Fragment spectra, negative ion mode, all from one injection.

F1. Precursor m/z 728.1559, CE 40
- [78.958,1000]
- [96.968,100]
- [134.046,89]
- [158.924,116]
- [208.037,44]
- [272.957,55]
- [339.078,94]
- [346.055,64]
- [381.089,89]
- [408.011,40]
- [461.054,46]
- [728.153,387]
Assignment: Likely formula C23H37N7O14P2S ([M-H]-, ion C23H36N7O14P2S-). Class: Fatty Acyls. Confidence 0.97. Eluted at 5.2 min.
Possible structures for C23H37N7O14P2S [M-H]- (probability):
0.43 3'-dephospho-acetyl-coenzyme A, CC(=O)SCCNC(=O)CCNC(=O)C(O)C(C)(C)COP(=O)(O)OP(=O)(O)OCC1OC(n2cnc3c(N)ncnc32)C(O)C1O
0.57 not listed
Annotated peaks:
78.958 O3P-
96.968 H2O4P-
728.153 C23H36N7O14P2S- (precursor)

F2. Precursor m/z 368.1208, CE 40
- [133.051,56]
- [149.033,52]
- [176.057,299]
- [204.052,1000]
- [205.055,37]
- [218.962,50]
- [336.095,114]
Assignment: Likely formula C14H19N5O7 ([M-H]-, ion C14H18N5O7-). Confidence 0.99. Eluted at 5.2 min.
Possible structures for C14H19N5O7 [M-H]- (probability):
0.46 N2-(1-Methoxycarbonylethyl)guanosine, COC(=O)C(C)Nc1nc2c(ncn2C2OC(CO)C(O)C2O)c(=O)[nH]1
0.54 not listed
Annotated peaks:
176.057 C7H6N5O- (loss of C7H12O6)
204.052 C8H6N5O2- (loss of C6H12O5)
336.095 C13H14N5O6- (loss of CH4O)

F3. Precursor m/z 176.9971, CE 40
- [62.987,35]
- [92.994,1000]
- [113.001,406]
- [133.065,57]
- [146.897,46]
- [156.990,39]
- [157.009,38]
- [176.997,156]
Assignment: Composition C4H2F5O2-; not identified further. Confidence 0.99. Eluted at 5.2 min.
Annotated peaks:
92.994 C3F3- (loss of CH2F2O2)
113.001 C3HF4- (loss of CHFO2)
176.997 C4H2F5O2- (precursor)

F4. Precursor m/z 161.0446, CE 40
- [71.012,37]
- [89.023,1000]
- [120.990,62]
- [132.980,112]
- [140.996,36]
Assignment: Composition C6H9O5-; not identified further. Confidence 0.91. Eluted at 5.2 min.
Annotated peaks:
89.023 C3H5O3- (loss of C3H4O2)

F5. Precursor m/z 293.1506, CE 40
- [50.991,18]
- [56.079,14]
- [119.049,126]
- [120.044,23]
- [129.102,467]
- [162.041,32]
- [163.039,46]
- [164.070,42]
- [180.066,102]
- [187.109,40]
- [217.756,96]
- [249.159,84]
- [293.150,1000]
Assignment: Composition C15H21N2O4-; not identified further. Confidence 1.00. Eluted at 5.2 min.
Annotated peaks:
119.049 C8H7O- (loss of C7H14N2O3)
129.102 C6H13N2O- (loss of C9H8O3)
163.039 C9H7O3- (loss of C6H14N2O)
164.070 C9H10NO2- (loss of C6H11NO2)
180.066 C9H10NO3- (loss of C6H11NO)
187.109 C8H15N2O3- (loss of C7H6O)
249.159 C14H21N2O2- (loss of CO2)
293.150 C15H21N2O4- (precursor)

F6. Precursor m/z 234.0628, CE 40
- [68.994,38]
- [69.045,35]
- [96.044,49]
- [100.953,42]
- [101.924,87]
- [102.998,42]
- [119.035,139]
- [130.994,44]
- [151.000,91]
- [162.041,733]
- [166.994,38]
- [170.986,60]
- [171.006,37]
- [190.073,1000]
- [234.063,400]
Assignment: Likely formula C9H9N5O3 ([M-H]-, ion C9H8N5O3-). Confidence 0.99. Eluted at 5.2 min.
Annotated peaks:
96.044 C5H6NO- (loss of C4H2N4O2)
119.035 C5H3N4- (loss of C4H5NO3)
162.041 C6H4N5O- (loss of C3H4O2)
190.073 C8H8N5O- (loss of CO2)
234.063 C9H8N5O3- (precursor)

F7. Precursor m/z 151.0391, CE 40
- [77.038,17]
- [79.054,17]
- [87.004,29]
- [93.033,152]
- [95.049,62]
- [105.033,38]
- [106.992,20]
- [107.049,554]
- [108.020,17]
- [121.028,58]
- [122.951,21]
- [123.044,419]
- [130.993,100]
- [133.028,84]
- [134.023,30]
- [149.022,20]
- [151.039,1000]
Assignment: Composition C8H7O3-; not identified further. Confidence 1.00. Eluted at 5.3 min.
Annotated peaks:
93.033 C6H5O- (loss of C2H2O2)
95.049 C6H7O- (loss of C2O2)
105.033 C7H5O- (loss of CH2O2)
107.049 C7H7O- (loss of CO2)
121.028 C7H5O2- (loss of CH2O)
123.044 C7H7O2- (loss of CO)
133.028 C8H5O2- (loss of H2O)
151.039 C8H7O3- (precursor)

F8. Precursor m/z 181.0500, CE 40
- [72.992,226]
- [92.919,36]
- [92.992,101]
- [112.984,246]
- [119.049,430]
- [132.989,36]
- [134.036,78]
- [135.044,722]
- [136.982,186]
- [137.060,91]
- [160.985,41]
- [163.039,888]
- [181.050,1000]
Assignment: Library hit: Hydroxyphenyllactic acid; C9H10O4; [M-H]-; O=C(O)C(O)Cc1ccc(O)cc1. Ambiguous: 4-Hydroxyphenyllactic acid (CC(O)(C(=O)O)c1ccc(O)cc1) fits too. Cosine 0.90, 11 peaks. Eluted at 5.3 min.
Annotated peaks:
72.992 C2HO3- (loss of C7H8O)
119.049 C8H7O- (loss of CH2O3)
135.044 C8H7O2- (loss of CH2O2)
163.039 C9H7O3- (loss of H2O)
181.050 C9H9O4- (precursor)

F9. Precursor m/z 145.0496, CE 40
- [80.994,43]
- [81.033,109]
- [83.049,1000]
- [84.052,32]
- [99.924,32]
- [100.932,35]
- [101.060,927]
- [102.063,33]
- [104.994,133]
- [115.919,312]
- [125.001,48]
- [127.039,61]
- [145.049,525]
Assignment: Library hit: adipic acid; C6H10O4; [M-H]-; O=C(O)CCCCC(=O)O. Isomers are not excluded. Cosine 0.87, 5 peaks. Eluted at 5.3 min.
Annotated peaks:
81.033 C5H5O- (loss of CH2O2 + H2O)
83.049 C5H7O- (loss of CH2O3)
101.060 C5H9O2- (loss of CO2)
127.039 C6H7O3- (loss of H2O)
145.049 C6H9O4- (precursor)

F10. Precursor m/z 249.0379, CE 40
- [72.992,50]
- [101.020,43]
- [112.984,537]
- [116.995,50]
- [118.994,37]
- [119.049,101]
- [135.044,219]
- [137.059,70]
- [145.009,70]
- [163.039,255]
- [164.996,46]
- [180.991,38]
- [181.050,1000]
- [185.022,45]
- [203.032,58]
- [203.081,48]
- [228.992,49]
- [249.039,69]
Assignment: Composition C10H10NaO6-; not identified further. This ion alone may not settle the call. Confidence 0.98. Eluted at 5.3 min.
Annotated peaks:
72.992 C2HO3- (loss of C8H9NaO3)
112.984 C2H2NaO4- (loss of C8H8O2)
119.049 C8H7O- (loss of C2H3NaO5)
135.044 C8H7O2- (loss of C2H3NaO4)
137.059 C8H9O2- (loss of C2HNaO4)
163.039 C9H7O3- (loss of CH3NaO3)
181.050 C9H9O4- (loss of CHNaO2)
185.022 C9H6NaO3- (loss of CH2O2 + H2O)
203.032 C9H8NaO4- (loss of CH2O2)
249.039 C10H10NaO6- (precursor)

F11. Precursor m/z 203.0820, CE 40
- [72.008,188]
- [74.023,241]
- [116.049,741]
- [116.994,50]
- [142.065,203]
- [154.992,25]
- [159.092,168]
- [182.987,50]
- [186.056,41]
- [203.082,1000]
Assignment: Level 2: Tryptophan | C11H12N2O2 | [M-H]- | NC(Cc1c[nH]c2ccccc12)C(=O)O. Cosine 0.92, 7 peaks. Eluted at 5.3 min.
Annotated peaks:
72.008 C2H2NO2- (loss of C9H9N)
74.023 C2H4NO2- glycinate
116.049 C8H6N- from *c1c[nH]c2ccccc12
142.065 C10H8N- (loss of CH3NO2)
159.092 C10H11N2- (loss of CO2)
186.056 C11H8NO2- (loss of NH3)
203.082 C11H11N2O2- (precursor)

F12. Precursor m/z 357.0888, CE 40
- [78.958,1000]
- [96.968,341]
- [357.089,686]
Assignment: Composition C11H22N2O7PS-; not identified further. Confidence 0.98. Eluted at 5.3 min.
Annotated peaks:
78.958 O3P-
96.968 H2O4P-
357.089 C11H22N2O7PS- (precursor)

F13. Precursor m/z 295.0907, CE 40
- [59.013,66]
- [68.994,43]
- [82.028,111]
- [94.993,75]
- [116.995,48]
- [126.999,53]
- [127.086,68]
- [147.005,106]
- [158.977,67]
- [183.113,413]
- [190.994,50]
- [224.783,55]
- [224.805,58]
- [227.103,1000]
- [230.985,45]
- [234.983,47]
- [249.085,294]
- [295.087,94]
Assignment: Composition C11H16N2NaO6-; not identified further. Class: Carboxylic acids and derivatives. This ion alone may not settle the call. Confidence 0.97. Eluted at 5.3 min.
Annotated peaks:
59.013 C2H3O2-
68.994 CH2NaO2-
82.028 C4H4NO-
147.005 C6H4NaO3- (loss of C5H12N2O3)
183.113 C9H15N2O2- (loss of C2HNaO4)
190.994 C7H4NaO5- (loss of C4H12N2O)
227.103 C10H15N2O4- (loss of CHNaO2)
249.085 C10H14N2NaO4- (loss of CH2O2)
295.087 C11H16N2NaO6- (precursor)

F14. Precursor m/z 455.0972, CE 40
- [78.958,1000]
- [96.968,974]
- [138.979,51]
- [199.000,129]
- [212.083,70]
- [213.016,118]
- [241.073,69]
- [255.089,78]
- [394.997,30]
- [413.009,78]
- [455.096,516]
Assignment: Level 2: flavin mononucleotide | C17H21N4O9P | [M-H]- | Cc1cc2nc3c(=O)[nH]c(=O)nc-3n(CC(O)C(O)C(O)COP(=O)(O)O)c2cc1C. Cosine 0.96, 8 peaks. Eluted at 5.3 min.
Annotated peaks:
78.958 O3P- metaphosphate
96.968 H2O4P- dihydrogen phosphate
138.979 C2H4O5P-
199.000 C4H8O7P- from *C(O)C(O)C(O)COP(=O)(O)O
255.089 C11H16N2O3P-
455.096 C17H20N4O9P- (precursor)

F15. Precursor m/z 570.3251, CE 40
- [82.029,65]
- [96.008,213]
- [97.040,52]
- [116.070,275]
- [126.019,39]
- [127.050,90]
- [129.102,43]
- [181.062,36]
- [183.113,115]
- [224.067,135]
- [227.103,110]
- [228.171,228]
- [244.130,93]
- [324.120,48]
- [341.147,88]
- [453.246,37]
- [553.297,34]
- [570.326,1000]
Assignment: Composition C25H44N7O8-; not identified further. Confidence 0.99. Eluted at 5.3 min.
Annotated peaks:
82.029 C4H4NO-
96.008 C4H2NO2-
97.040 C4H5N2O-
116.070 C5H10NO2-
126.019 C5H4NO3-
127.050 C5H7N2O2-
129.102 C6H13N2O-
181.062 C8H9N2O3-
183.113 C9H15N2O2-
228.171 C11H22N3O2-
324.120 C16H20O7-•
553.297 C25H41N6O8- (loss of NH3)
570.326 C25H44N7O8- (precursor)

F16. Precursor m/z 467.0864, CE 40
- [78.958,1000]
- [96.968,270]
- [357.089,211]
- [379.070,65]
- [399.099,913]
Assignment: Likely formula C13H25N2O8PS ([M-H+HCOONa]-, ion C14H25N2NaO10PS-). This ion alone may not settle the call. Confidence 0.91. Eluted at 5.3 min.
Annotated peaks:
78.958 O3P-
96.968 H2O4P-

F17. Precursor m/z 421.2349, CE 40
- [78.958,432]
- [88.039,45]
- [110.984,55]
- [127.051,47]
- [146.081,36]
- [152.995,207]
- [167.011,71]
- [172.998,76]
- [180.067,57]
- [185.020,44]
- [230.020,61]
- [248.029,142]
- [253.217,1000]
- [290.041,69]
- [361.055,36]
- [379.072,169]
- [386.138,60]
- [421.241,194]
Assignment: Likely formula C20H39O7P ([M-H]-, ion C20H38O7P-). Confidence 0.93. Eluted at 5.3 min.
Possible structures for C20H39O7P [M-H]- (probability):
0.17 CCCCCCC=CCCCCCCCC(=O)OCC(O)COP(=O)(O)OC (in silico)
0.04 CCCCCCC=CCCCCCCCC(=O)OC(CO)COP(=O)(O)OC (in silico)
0.79 not listed
Annotated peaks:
78.958 O3P-
110.984 CH4O4P-
152.995 C3H6O5P-
167.011 C4H8O5P-
253.217 C16H29O2- (loss of C4H9O5P)

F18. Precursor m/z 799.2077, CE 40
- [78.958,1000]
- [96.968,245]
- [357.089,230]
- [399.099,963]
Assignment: Composition C26H49N4O16P2S2-; not identified further. This ion alone may not settle the call. Confidence 0.96. Eluted at 5.3 min.
Annotated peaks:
78.958 O3P-
96.968 H2O4P-

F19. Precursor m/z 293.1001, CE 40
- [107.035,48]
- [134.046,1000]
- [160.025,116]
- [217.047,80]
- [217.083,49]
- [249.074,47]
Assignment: Likely formula C11H14N6O4 ([M-H]-, ion C11H13N6O4-). Class: Carboxylic acids and derivatives. Confidence 0.96. Eluted at 5.4 min.
Possible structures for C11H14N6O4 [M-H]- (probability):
0.22 COC(=O)C(NC(=O)Nc1ncnc2nc[nH]c12)C(C)O (in silico)
0.78 not listed
Annotated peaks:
134.046 C5H4N5- (loss of C6H9NO4)
217.047 C8H5N6O2- (loss of C3H8O2)
217.083 C9H9N6O- (loss of C2H4O3)
249.074 C9H9N6O3- (loss of C2H4O)

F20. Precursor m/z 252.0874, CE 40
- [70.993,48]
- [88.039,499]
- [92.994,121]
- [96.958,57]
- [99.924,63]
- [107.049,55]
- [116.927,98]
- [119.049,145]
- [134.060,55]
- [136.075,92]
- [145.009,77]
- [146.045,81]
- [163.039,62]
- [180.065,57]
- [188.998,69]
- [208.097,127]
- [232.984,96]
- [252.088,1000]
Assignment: [M-H]- of C12H15NO5. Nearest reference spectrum N-Lactoyl-tyrosine (N-Lac-Tyr), CC(O)C(O)=NC(Cc1ccc(O)cc1)C(=O)O; the fit is partial, so an isomer is as likely. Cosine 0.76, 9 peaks. Eluted at 5.4 min.
Annotated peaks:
88.039 C3H6NO2- (loss of C9H8O3)
107.049 C7H7O- (loss of C5H7NO4)
119.049 C8H7O- (loss of C4H7NO4)
134.060 C8H8NO- (loss of C4H6O4)
136.075 C8H10NO- (loss of C4H4O4)
146.045 C5H8NO4- (loss of C7H6O)
163.039 C9H7O3- (loss of C3H7NO2)
180.065 C9H10NO3- (loss of C3H4O2)
208.097 C11H14NO3- (loss of CO2)
252.088 C12H14NO5- (precursor)

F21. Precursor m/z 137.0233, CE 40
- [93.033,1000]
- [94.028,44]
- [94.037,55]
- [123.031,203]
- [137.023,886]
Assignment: Likely formula C7H6O3 ([M-H]-, ion C7H5O3-). Confidence 0.99. Eluted at 5.4 min.
Possible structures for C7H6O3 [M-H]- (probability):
0.25 Salicylic acid, O=C(O)c1ccccc1O
0.13 4-Hydroxybenzoic acid, O=C(O)c1ccc(O)cc1
0.08 3-hydroxybenzoic acid, O=C(O)c1cccc(O)c1
0.06 3,4-Dihydroxybenzaldehyde, O=Cc1ccc(O)c(O)c1
0.03 2-pyran-4-ylideneacetic acid, O=C(O)C=C1C=COC=C1
0.45 not listed
Annotated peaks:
93.033 C6H5O- (loss of CO2)
137.023 C7H5O3- (precursor)

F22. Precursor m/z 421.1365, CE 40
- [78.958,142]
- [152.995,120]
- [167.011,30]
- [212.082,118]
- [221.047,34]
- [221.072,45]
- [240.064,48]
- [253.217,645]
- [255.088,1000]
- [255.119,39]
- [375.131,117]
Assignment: Composition C18H21N4O8-; not identified further. Confidence 0.97. Eluted at 5.4 min.
Annotated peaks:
212.082 C12H10N3O-
240.064 C14H10NO3- (loss of C4H11N3O5)
375.131 C17H19N4O6- (loss of CH2O2)

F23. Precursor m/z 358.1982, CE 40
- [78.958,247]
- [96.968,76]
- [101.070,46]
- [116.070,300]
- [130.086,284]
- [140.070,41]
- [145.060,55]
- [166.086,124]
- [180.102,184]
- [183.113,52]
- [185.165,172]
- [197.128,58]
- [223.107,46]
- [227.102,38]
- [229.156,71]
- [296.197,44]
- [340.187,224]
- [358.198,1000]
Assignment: Likely formula C16H29N3O6 ([M-H]-, ion C16H28N3O6-). Confidence 0.98. Eluted at 5.4 min.
Possible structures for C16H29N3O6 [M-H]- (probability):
0.18 Glu-Leu-Val, CC(C)CC(NC(=O)C(N)CCC(=O)O)C(=O)NC(C(=O)O)C(C)C
0.10 Glu-Ile-Val, CCC(C)C(NC(=O)C(N)CCC(=O)O)C(=O)NC(C(=O)O)C(C)C
0.72 not listed
Annotated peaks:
101.070 C4H9N2O-
116.070 C5H10NO2-
130.086 C6H12NO2-
140.070 C7H10NO2-
145.060 C5H9N2O3-
166.086 C9H12NO2- (loss of C7H16N2O4)
180.102 C10H14NO2- (loss of C6H14N2O4)
183.113 C9H15N2O2- (loss of C7H13NO4)
185.165 C10H21N2O- (loss of C6H7NO5)
197.128 C10H17N2O2- (loss of C6H11NO4)
223.107 C11H15N2O3- (loss of C5H13NO3)
227.102 C10H15N2O4- (loss of C6H13NO2)
229.156 C11H21N2O3- (loss of C5H7NO3)
296.197 C15H26N3O3- (loss of CH2O3)
340.187 C16H26N3O5- (loss of H2O)
358.198 C16H28N3O6- (precursor)

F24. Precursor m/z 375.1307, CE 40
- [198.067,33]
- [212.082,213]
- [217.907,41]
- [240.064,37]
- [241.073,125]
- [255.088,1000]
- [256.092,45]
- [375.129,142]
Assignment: Level 2: Riboflavin | C17H20N4O6 | [M-H]- | Cc1cc2nc3c(=O)[nH]c(=O)nc-3n(CC(O)C(O)C(O)CO)c2cc1C Regioisomers cannot be ruled out by MS2. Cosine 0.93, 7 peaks. Eluted at 5.4 min.
Annotated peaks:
212.082 C12H10N3O- (loss of C5H9NO5)
240.064 C14H10NO3- (loss of C3H9N3O3)
241.073 C12H9N4O2- from *n1c2nc(=O)[nH]c(=O)c-2nc2cc(C)c(C)cc21
375.129 C17H19N4O6- (precursor)

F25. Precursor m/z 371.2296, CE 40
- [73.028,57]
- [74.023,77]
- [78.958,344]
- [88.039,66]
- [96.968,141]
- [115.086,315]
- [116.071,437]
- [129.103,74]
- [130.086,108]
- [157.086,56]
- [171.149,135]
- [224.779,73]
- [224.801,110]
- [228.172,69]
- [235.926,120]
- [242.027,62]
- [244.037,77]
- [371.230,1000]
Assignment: Likely formula C17H32N4O5 ([M-H]-, ion C17H31N4O5-). Confidence 0.95. Eluted at 5.4 min.
Possible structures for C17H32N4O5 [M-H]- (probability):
0.11 CC(C)C(N)C(=O)NCC(=O)NC(C(=O)NC(C(=O)O)C(C)C)C(C)C (in silico)
0.89 not listed
Annotated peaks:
73.028 C3H5O2-
88.039 C3H6NO2-
115.086 C5H11N2O-
116.071 C5H10NO2-
129.103 C6H13N2O-
130.086 C6H12NO2-
157.086 C8H13O3-
171.149 C9H19N2O-
371.230 C17H31N4O5- (precursor)

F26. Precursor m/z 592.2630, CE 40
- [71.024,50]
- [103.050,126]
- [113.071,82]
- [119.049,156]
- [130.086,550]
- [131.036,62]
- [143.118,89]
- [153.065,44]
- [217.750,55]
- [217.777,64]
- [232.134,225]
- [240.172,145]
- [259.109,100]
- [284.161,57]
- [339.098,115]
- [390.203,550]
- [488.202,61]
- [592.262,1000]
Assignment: Likely formula C27H39N5O10 ([M-H]-, ion C27H38N5O10-). Class: Polypeptides. Confidence 0.90. Eluted at 5.4 min.
Annotated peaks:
71.024 C2H3N2O-
103.050 C3H7N2O2-
113.071 C5H9N2O-
119.049 C8H7O-
130.086 C6H12NO2-
143.118 C7H15N2O-
153.065 C7H9N2O2-
232.134 C14H18NO2-
259.109 C14H15N2O3-
284.161 C13H22N3O4-
339.098 C18H15N2O5-
488.202 C24H30N3O8- (loss of C3H8N2O2)
592.262 C27H38N5O10- (precursor)

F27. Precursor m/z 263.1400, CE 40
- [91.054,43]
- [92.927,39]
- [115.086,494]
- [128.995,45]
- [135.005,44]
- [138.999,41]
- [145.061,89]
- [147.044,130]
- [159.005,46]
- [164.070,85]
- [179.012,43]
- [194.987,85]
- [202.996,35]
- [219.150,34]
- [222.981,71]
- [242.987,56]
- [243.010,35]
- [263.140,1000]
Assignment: Composition C14H19N2O3-; not identified further. Confidence 1.00. Eluted at 5.4 min.
Annotated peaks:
91.054 C7H7- (loss of C7H12N2O3)
115.086 C5H11N2O- (loss of C9H8O2)
145.061 C5H9N2O3- (loss of C9H10)
147.044 C9H7O2- (loss of C5H12N2O)
164.070 C9H10NO2- (loss of C5H9NO)
219.150 C13H19N2O- (loss of CO2)
263.140 C14H19N2O3- (precursor)

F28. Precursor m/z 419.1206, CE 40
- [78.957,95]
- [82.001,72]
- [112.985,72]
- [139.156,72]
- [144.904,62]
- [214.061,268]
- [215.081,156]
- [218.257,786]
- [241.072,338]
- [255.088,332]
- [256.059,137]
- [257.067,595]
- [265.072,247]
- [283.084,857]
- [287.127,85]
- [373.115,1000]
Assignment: Composition C18H19N4O8-; not identified further. This ion alone may not settle the call. Confidence 0.91. Eluted at 5.5 min.
Annotated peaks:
214.061 C11H8N3O2-
215.081 C12H11N2O2-
241.072 C12H9N4O2- (loss of C6H10O6)
255.088 C13H11N4O2- (loss of C5H8O6)
256.059 C14H10NO4- (loss of C4H9N3O4)
257.067 C12H9N4O3- (loss of C6H10O5)
265.072 C14H9N4O2- (loss of C4H10O6)
283.084 C16H13NO4-•
373.115 C17H17N4O6- (loss of CH2O2)

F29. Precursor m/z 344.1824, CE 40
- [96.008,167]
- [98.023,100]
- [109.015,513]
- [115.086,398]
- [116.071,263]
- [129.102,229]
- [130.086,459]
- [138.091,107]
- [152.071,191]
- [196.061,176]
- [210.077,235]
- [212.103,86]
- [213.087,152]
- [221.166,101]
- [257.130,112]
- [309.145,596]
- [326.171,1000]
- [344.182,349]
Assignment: Likely formula C15H27N3O6 ([M-H]-, ion C15H26N3O6-). Confidence 0.99. Eluted at 5.5 min.
Annotated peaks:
96.008 C4H2NO2-
109.015 C5H3NO2-•
115.086 C5H11N2O-
116.071 C5H10NO2-
129.102 C6H13N2O-
130.086 C6H12NO2-
138.091 C8H12NO-
152.071 C8H10NO2- (loss of C7H16N2O4)
196.061 C9H10NO4- (loss of C6H16N2O2)
210.077 C10H12NO4- (loss of C5H14N2O2)
212.103 C9H14N3O3- (loss of C6H12O3)
213.087 C9H13N2O4- (loss of C6H13NO2)
221.166 C13H21N2O- (loss of C2H5NO5)
309.145 C15H21N2O5- (loss of H2O + NH3)
326.171 C15H24N3O5- (loss of H2O)
344.182 C15H26N3O6- (precursor)

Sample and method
Species: Edwardsiella tarda
MS platform: Agilent 6470A
Preparation in this study: Cells grown in M9 with or without Arg for 5 h, quenched in cold methanol, extracted with methanol, dried, redissolved in 80% methanol; Vanquish UHPLC with C18 column, Orbitrap MS, Compound Discoverer.
Sample metadata: strain: ATCC 15947; material: Bacterial cells; time: 5 h; treatment: control (no arginine); medium: M9 minimal medium
Data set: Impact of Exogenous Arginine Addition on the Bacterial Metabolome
